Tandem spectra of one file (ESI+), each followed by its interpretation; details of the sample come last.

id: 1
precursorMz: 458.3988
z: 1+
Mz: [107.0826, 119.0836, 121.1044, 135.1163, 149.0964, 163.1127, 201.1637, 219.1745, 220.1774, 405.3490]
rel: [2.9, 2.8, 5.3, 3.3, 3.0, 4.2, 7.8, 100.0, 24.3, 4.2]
ion: [null, null, null, null, null, null, "C15H21+", "C15H23O+", null, null]
Call: Ion formula C30H52NO2+; adduct and structure open. tR 9.3 min.

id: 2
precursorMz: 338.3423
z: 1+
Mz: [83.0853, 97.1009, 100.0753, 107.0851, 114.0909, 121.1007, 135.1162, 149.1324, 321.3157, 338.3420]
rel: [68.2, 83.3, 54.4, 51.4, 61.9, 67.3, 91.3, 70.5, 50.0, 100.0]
ion: ["C6H11+", "C7H13+", "C5H10NO+", "C8H11+", "C6H12NO+", "C9H13+", "C10H15+", "C11H17+", "C22H41O+ (NH3 lost)", "C22H44NO+ (precursor)"]
Call: Ion formula C22H44NO+; adduct and structure open. tR 9.7 min.

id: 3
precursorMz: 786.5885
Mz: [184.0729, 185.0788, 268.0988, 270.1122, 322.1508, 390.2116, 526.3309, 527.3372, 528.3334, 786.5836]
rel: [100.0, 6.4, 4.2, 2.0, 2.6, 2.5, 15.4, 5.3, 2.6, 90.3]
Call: Unassigned. tR 9.6 min.

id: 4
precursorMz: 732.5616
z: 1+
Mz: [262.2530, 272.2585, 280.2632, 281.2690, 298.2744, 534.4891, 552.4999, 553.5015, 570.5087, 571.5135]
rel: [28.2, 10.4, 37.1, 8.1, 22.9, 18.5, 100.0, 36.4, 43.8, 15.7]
ion: ["C18H32N+", "C16H34NO2+", "C18H34NO+", null, "C18H36NO2+", "C34H64NO3+", "C34H66NO4+", null, "C34H68NO5+", null]
Call: Ion C40H78NO10+, likely [M+H]+ of C40H77NO10; structure open. tR 9.7 min.

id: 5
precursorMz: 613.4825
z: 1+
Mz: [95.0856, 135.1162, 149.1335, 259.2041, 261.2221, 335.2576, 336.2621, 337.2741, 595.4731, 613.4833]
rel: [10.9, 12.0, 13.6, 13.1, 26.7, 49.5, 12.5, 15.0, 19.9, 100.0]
ion: ["C7H11+", "C10H15+", null, "C18H27O+", null, "C21H35O3+", null, "C21H37O3+", "C39H63O4+ (H2O lost)", "C39H65O5+ (precursor)"]
Call: Ion C39H65O5+, likely [M+H]+ of C39H64O5; structure open. tR 9.6 min.

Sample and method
Source given for the study: food metagenome
Instrument: maXis
Sample: extract: ethanol; method: dilution 1x
Project: GFOP - Food - Plate16 fruit/veg
Keywords: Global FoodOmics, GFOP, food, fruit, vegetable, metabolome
